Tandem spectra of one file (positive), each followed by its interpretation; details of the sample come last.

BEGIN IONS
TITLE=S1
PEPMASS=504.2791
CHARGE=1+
69.0335 147 C4H5O+
81.0334 87 C5H5O+
81.0698 225 C6H9+
85.0283 812 C4H5O2+
87.0076 179 C3H3O3+
93.0700 109 C7H9+
95.0854 118 C7H11+
97.0283 566 C5H5O2+
97.0651 88 C6H9O+
99.0438 136 C5H7O2+
105.0181 640 C3H5O4+
109.0283 286 C6H5O2+
109.1009 113 C8H13+
121.1012 160 C9H13+
123.1167 123 C9H15+
127.0388 999 C6H7O3+
145.0493 559 C6H9O4+
159.0287 289 C6H7O5+
163.1479 285 C12H19+
203.1791 928 C15H23+
221.1896 482 C15H25O+
231.0490 138 C9H11O7+
END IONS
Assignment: C24H42NO10+; most likely C24H38O10 as [M+NH4]+. No structure assigned. tR 486 s.

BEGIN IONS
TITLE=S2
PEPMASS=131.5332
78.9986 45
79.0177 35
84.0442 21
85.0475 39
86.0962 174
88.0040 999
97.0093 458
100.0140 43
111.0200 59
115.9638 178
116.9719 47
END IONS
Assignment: No confident match or formula. tR 489 s.

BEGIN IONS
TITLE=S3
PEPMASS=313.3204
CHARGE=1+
57.0700 33
60.0445 88 C2H6NO+
71.0853 54 C5H11+
130.1586 40 C8H20N+
142.1589 886 C9H20N+
172.1693 999 C10H22NO+
184.1694 27
313.3208 595 C19H41N2O+ precursor
END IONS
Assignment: C19H41N2O+; most likely C19H40N2O as [M+H]+. No structure assigned. Likely class: Carboxylic acids and derivatives. tR 559 s.
Structure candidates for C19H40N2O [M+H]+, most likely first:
  CCCCCCCCNCCC(=O)NCCCCCCCC (in silico) (0.10)
  not listed (0.90)

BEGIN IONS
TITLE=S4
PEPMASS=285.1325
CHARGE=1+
55.0544 21
57.0336 72 C3H5O+
61.0285 75 C2H5O2+
69.0334 999 C4H5O+
71.0490 53 C4H7O+
73.0283 31
81.0334 51 C5H5O+
83.0490 338 C5H7O+
85.0283 283 C4H5O2+
87.0439 93 C4H7O2+
91.0388 27
93.0697 174 C7H9+
99.0439 72 C5H7O2+
103.0388 123 C4H7O3+
105.0697 48 C8H9+
111.0439 317 C6H7O2+
121.0646 662 C8H9O+
122.0679 23
129.0544 377 C6H9O3+
147.0648 129 C6H11O4+
165.0756 28
174.9693 20
END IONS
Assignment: C14H21O6+; most likely C14H20O6 as [M+H]+. No structure assigned. tR 553 s.
Structure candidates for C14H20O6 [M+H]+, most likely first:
  Cc1ccc(C2OCC(O)C(C(O)C(O)CO)O2)cc1 (0.11)
  Cc1ccc(C2OC(CO)C(O)C(C(O)CO)O2)cc1 (0.09)
  OCC(O)C1OCc2ccccc2COC1C(O)CO (0.06)
  not listed (0.74)

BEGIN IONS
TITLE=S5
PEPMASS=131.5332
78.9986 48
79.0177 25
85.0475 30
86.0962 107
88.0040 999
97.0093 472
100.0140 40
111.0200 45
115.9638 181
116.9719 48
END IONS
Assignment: Not annotated. tR 545 s.

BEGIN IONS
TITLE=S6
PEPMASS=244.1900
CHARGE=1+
67.0542 38
81.0697 135 C6H9+
83.0853 142 C6H11+
93.0696 41 C7H9+
95.0853 86 C7H11+
97.0646 42 C6H9O+
97.1009 76 C7H13+
100.0755 38
107.0855 67 C8H11+
111.0803 40 C7H11O+
112.0503 55
121.1010 81 C9H13+
124.1121 54 C8H14N+
142.0685 40
163.1477 284 C12H19+ (CH7NO3 lost)
173.1322 85 C13H17+ (H9NO3 lost)
180.1743 495 C12H22N+ (CH2O2 + H2O lost)
181.1582 132 C12H21O+ (CH5NO2 lost)
198.1843 77 C12H24NO+ (CH2O2 lost)
208.1697 59 C13H22NO+ (2 H2O lost)
226.1796 999 C13H24NO2+ (H2O lost)
227.1645 41 C13H23O3+ (NH3 lost)
END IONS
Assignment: C13H26NO3+; most likely C13H25NO3 as [M+H]+. No structure assigned. Likely class: Fatty Acyls. tR 457 s.
Structure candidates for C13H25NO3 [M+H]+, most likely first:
  13-amino-13-oxotridecanoic acid, NC(=O)CCCCCCCCCCCC(=O)O (in silico) (0.21)
  not listed (0.79)

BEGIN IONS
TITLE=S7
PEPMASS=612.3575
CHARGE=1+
67.0542 31
83.0853 24
97.0283 192 C5H5O2+
109.1010 999 C8H13+
127.0387 101 C6H7O3+
127.1115 213 C8H15O+
145.0493 37
223.1324 182 C13H19O3+
271.1532 36
289.1637 60 C14H25O6+
END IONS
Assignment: C28H54NO13+; most likely C28H50O13 as [M+NH4]+. No structure assigned. Likely class: Saccharolipids. tR 581 s.
Structure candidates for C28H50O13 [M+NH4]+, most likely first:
  CCCCCCCC(=O)OCC1OC(OC2(COC(=O)CCCCCCC)OC(CO)C(O)C2O)C(O)C(O)C1O (0.07)
  CCCCCCCC(=O)OCC1OC(OC2(CO)OC(COC(=O)CCCCCCC)C(O)C2O)C(O)C(O)C1O (0.07)
  CC(C)CCCCC(=O)OCC1OC(OC2(COC(=O)CCCCC(C)C)OC(CO)C(O)C2O)C(O)C(O)C1O (in silico) (0.05)
  CCCCCCCC(=O)OCC1OC(OC2(CO)OC(CO)C(O)C2OC(=O)CCCCCCC)C(O)C(O)C1O (0.05)
  CC(C)CCCCC(=O)OCC1OC(OC2(CO)OC(COC(=O)CCCCC(C)C)C(O)C2O)C(O)C(O)C1O (in silico) (0.04)
  not listed (0.72)

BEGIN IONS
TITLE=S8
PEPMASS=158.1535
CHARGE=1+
56.0494 12
57.0700 64 C4H9+
70.0650 21 C4H8N+ (C5H12O lost)
84.0441 17
86.0963 27 C5H12N+ (C4H8O lost)
97.0074 16
102.0547 14
102.0911 303 C5H12NO+ (C4H8 lost)
106.9920 21
112.0754 75
112.1117 64 C7H14N+ (C2H6O lost)
116.0705 11
117.0735 11
125.0024 46
158.1536 999 C9H20NO+ precursor
END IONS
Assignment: C9H20NO+; most likely C9H19NO as [M+H]+. No structure assigned. tR 515 s.
Structure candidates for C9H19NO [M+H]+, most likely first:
  N,N-dibutylformamide, CCCCN(C=O)CCCC (0.12)
  N-(2-methylpropyl)pentanamide, CCCCC(=O)NCC(C)C (0.04)
  not listed (0.84)

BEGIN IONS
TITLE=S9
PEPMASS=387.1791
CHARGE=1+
69.0334 28
71.0490 35
85.0646 40 C5H9O+
87.0438 21
95.0489 48 C6H7O+
105.0697 455 C8H9+
113.0594 189 C6H9O2+
119.0489 999 C8H7O+
121.0645 23
131.0701 50 C6H11O3+
137.0594 35
END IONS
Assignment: Ion formula C22H27O6+; adduct and structure open. Likely class: Benzene and substituted derivatives. tR 591 s.

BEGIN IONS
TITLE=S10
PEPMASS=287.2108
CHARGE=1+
56.0496 44 C3H6N+
57.0699 21 C4H9+
106.0649 125 C7H8N+
127.1119 14
132.0806 71 C9H10N+
144.0805 405 C10H10N+
147.0914 40 C9H11N2+
159.0912 17 C10H11N2+
161.1069 296 C10H13N2+
222.8989 17
240.9096 38
269.2004 18 C18H25N2+ (H2O lost)
287.2110 999 C18H27N2O+ precursor
END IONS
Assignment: C18H27N2O+; most likely C18H26N2O as [M+H]+. No structure assigned. tR 464 s.
Structure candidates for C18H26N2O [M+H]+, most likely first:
  CCCCCCCC(=O)N1CC=CCC1c1cccnc1 (0.48)
  not listed (0.52)

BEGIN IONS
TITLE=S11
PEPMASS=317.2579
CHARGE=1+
60.0445 187 C2H6NO+
61.0478 24
67.0541 11 C5H7+
81.0697 11 C6H9+
95.0853 10 C7H11+
132.0805 14 C9H10N+
147.0915 19 C9H11N2+
149.1070 240 C9H13N2+
281.2661 37
299.2474 24 C20H31N2+ (H2O lost)
299.2751 21
317.2579 999 C20H33N2O+ precursor
END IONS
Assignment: Ion formula C20H33N2O+; adduct and structure open. Likely class: Pyridines and derivatives. tR 544 s.

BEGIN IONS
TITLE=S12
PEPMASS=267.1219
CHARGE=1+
57.0337 92 C3H5O+
61.0285 86 C2H5O2+
69.0334 594 C4H5O+
71.0491 26
73.0281 22
81.0334 65 C5H5O+
83.0490 133 C5H7O+
85.0283 149 C4H5O2+
87.0438 21
91.0389 55 C3H7O3+
93.0697 289 C7H9+
99.0440 41 C5H7O2+
105.0698 75 C8H9+
111.0438 115 C6H7O2+
121.0646 999 C8H9O+
129.0544 85 C6H9O3+
147.0649 72 C6H11O4+
END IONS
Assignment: Ion formula C14H19O5+; adduct and structure open. tR 553 s.
Structure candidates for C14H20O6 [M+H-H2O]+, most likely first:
  Cc1ccc(C2OC(CO)C(O)C(C(O)CO)O2)cc1 (0.06)
  Cc1ccc(C2OCC(O)C(C(O)C(O)CO)O2)cc1 (0.06)
  not listed (0.88)

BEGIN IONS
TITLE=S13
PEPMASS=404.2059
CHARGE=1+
69.0335 149 C4H5O+
81.0334 21
83.0490 35
85.0283 33
93.0698 48 C7H9+
105.0697 999 C8H9+
111.0439 55 C6H7O2+
119.0489 33
121.0646 457 C8H9O+
129.0544 97 C6H9O3+
147.0649 88 C6H11O4+
END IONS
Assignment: C22H30NO6+; most likely C22H26O6 as [M+NH4]+. No structure assigned. tR 549 s.
Structure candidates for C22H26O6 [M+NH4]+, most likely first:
  Cc1ccc(C2OC3COC(c4ccc(C)cc4)OC3C(C(O)CO)O2)cc1 (0.47)
  Cc1ccc(C2OCC(C(O)C(O)C3COC(c4ccc(C)cc4)O3)O2)cc1 (0.09)
  Cc1ccccc1C1OC2COC(c3ccccc3C)OC2C(C(O)CO)O1 (0.04)
  Cc1ccc(C2OCC(C3OC(c4ccc(C)cc4)OC3C(O)CO)O2)cc1 (0.03)
  not listed (0.37)

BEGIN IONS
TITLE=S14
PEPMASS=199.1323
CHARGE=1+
55.0543 40 C4H7+
57.0700 59 C4H9+
74.0963 99
85.0647 58 C5H9O+
93.0697 77 C7H9+
95.0853 102 C7H11+
106.9917 105
107.0852 124 C8H11+ (C3H8O3 lost)
109.1012 41 C8H13+ (C3H6O3 lost)
111.0438 999 C6H7O2+ (C5H12O lost)
125.0023 236
125.0596 210 C7H9O2+ (C4H10O lost)
127.0752 52 C7H11O2+ (C4H8O lost)
135.0802 136 C9H11O+ (C2H8O2 lost)
135.1166 277 C10H15+ (CH2O2 + H2O lost)
139.0751 45 C8H11O2+ (C3H8O lost)
145.1009 190 C11H13+ (3 H2O lost)
153.1271 54 C10H17O+ (CH2O2 lost)
158.0025 122
163.1114 291 C11H15O+ (2 H2O lost)
176.0131 57
181.1219 378 C11H17O2+ (H2O lost)
END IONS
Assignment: Ion formula C11H19O3+; adduct and structure open. tR 512 s.

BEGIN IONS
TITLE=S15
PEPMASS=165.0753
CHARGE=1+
55.0180 27
55.0544 80 C4H7+
57.0336 92 C3H5O+
61.0286 109 C2H5O2+
69.0335 999 C4H5O+ (C2H8O4 lost)
71.0491 79 C4H7O+ (C2H6O4 lost)
73.0281 25
81.0334 28
83.0490 512 C5H7O+ (CH6O4 lost)
85.0283 380 C4H5O2+ (C2H8O3 lost)
87.0441 115 C4H7O2+ (C2H6O3 lost)
99.0439 72 C5H7O2+ (CH6O3 lost)
103.0390 248 C4H7O3+ (C2H6O2 lost)
111.0440 350 C6H7O2+ (3 H2O lost)
129.0545 281 C6H9O3+ (2 H2O lost)
147.0439 63
147.0649 120 C6H11O4+ (H2O lost)
END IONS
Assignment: Ion formula C6H13O5+; adduct and structure open. Likely class: Organooxygen compounds. tR 553 s.

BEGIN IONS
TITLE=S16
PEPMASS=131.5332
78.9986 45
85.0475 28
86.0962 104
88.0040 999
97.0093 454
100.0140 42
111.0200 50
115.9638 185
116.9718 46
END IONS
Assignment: Unknown. tR 557 s.

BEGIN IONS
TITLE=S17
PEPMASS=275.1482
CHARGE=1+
85.1011 21
93.0698 25
95.0854 999 C7H11+
97.0283 155 C5H5O2+
105.0698 26
113.0959 69 C7H13O+
121.0646 202 C8H9O+
122.0679 35
127.0389 32
140.0308 23
149.0357 75
149.1070 29
153.0381 53
158.9967 25
162.0435 293
171.0488 139
173.0124 27
200.0592 27
203.0222 21
222.0724 30
END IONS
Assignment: Ion formula C13H23O6+; adduct and structure open. tR 550 s.

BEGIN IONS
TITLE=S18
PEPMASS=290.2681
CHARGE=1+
56.0497 38 C3H6N+
57.0701 20 C4H9+
58.0652 47 C3H8N+
71.0855 21 C5H11+
74.0599 88 C3H8NO+
86.0598 19 C4H8NO+
88.0756 38 C4H10NO+
118.0859 32 C5H12NO2+
122.0809 115 C4H12NO3+
242.2472 448 C15H32NO+ (CH4O2 lost)
272.2578 27 C16H34NO2+ (H2O lost)
290.2682 999 C16H36NO3+ precursor
END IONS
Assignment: C16H36NO3+; most likely C16H35NO3 as [M+H]+. No structure assigned. tR 509 s.
Structure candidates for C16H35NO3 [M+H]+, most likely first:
  N,N-bis(2-hydroxyethyl)dodecan-1-amine oxide, CCCCCCCCCCCC[N+]([O-])(CCO)CCO (0.49)
  not listed (0.51)

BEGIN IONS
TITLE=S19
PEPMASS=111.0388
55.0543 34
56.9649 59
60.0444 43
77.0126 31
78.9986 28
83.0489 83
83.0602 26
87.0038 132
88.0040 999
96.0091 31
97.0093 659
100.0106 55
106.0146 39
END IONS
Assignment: No annotation. tR 592 s.

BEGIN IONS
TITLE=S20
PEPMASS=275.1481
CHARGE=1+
85.1010 56 C6H13+
95.0854 999 C7H11+
97.0283 183 C5H5O2+
113.0959 383 C7H13O+
127.0388 39
162.0434 25
END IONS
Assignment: Ion formula C13H23O6+; adduct and structure open. tR 588 s.

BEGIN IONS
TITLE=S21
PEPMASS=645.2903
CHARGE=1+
136.0755 163 C8H10NO+
138.0910 157 C8H12NO+
166.0859 485 C9H12NO2+
190.0495 102 C10H8NO3+
204.0651 284 C11H10NO3+
284.1145 117 C16H16N2O3+•
285.1225 309 C16H17N2O3+
297.1226 206 C17H17N2O3+
325.1175 389 C18H17N2O4+
327.1329 190 C18H19N2O4+
337.1174 999 C19H17N2O4+
430.1752 120 C25H24N3O4+
432.1907 185 C25H26N3O4+
448.1832 161 C22H28N2O8+•
449.1934 400 C25H27N3O5+•
450.2014 393 C25H28N3O5+
460.1853 136 C26H26N3O5+
474.2015 125 C27H28N3O5+
476.1801 107 C26H26N3O6+
490.1957 172 C27H28N3O6+
491.2039 112 C27H29N3O6+•
492.2117 131 C27H30N3O6+
END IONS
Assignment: C35H41N4O8+; most likely C35H40N4O8 as [M+H]+. No structure assigned. Likely class: Tetrapyrroles and derivatives. tR 463 s.
Structure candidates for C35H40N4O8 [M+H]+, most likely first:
  C=CC1=C(C)C(Cc2[nH]c(C3c4[nH]c(Cc5[nH]c(C=O)c(C)c5CCO)c(C)c4C(=O)C3C(=O)OC)c(CCC(=O)O)c2C)NC1=O (0.48)
  not listed (0.52)

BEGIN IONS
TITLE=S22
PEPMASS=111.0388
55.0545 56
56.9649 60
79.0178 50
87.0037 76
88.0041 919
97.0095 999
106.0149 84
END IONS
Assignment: Not annotated. tR 533 s.

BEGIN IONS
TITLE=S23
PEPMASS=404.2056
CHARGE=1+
69.0334 140 C4H5O+
81.0333 24
83.0489 39
85.0282 31
93.0697 50 C7H9+
105.0697 999 C8H9+
111.0438 53 C6H7O2+
119.0488 25
121.0645 501 C8H9O+
129.0542 87 C6H9O3+
147.0648 62 C6H11O4+
END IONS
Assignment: C22H30NO6+; most likely C22H26O6 as [M+NH4]+. No structure assigned. tR 525 s.
Structure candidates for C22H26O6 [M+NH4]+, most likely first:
  Cc1ccc(C2OC3COC(c4ccc(C)cc4)OC3C(C(O)CO)O2)cc1 (0.47)
  Cc1ccc(C2OCC(C(O)C(O)C3COC(c4ccc(C)cc4)O3)O2)cc1 (0.09)
  Cc1ccccc1C1OC2COC(c3ccccc3C)OC2C(C(O)CO)O1 (0.04)
  Cc1ccc(C2OCC(C3OC(c4ccc(C)cc4)OC3C(O)CO)O2)cc1 (0.03)
  not listed (0.37)

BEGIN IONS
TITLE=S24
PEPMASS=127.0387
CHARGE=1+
53.0387 24 C4H5+ (C2H2O3 lost)
55.0181 54 C3H3O+ (C3H4O2 lost)
56.9649 13
57.0335 12 C3H5O+ (C3H2O2 lost)
64.9547 31
71.0491 99 C4H7O+ (C2O2 lost)
74.0076 8
75.0095 12
81.0334 88 C5H5O+ (CH2O2 lost)
81.0698 10
82.0650 8
83.0127 92 C4H3O2+ (C2H4O lost)
84.0148 159
84.0807 10
86.0600 46
92.0180 74
93.0202 117
99.0439 36 C5H7O2+ (CO lost)
100.0756 7
109.0283 171 C6H5O2+ (H2O lost)
109.0759 9
127.0388 999 C6H7O3+ precursor
END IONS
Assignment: Ion formula C6H7O3+; adduct and structure open. tR 548 s.

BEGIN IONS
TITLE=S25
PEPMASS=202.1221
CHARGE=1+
93.0697 29 C7H9+
118.0647 24 C8H8N+ (C5H8O lost)
128.9503 23
132.0805 111 C9H10N+ (C4H6O lost)
138.1274 60
159.1040 17
160.1196 16
174.1273 438 C12H16N+ (CO lost)
186.0910 41 C12H12NO+ (CH4 lost)
187.0988 493 C12H13NO+•
202.1225 999 C13H16NO+ precursor
END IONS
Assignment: Ion formula C13H16NO+; adduct and structure open. tR 558 s.

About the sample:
Source: Nicotiana benthamiana
Acquired on: Q Exactive
Preparation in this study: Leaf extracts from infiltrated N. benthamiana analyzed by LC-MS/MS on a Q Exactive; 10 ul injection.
Genotype: expressing PmSPS1 and PmSPS2
Treatment: no labeled substrate
Material: leaf
Data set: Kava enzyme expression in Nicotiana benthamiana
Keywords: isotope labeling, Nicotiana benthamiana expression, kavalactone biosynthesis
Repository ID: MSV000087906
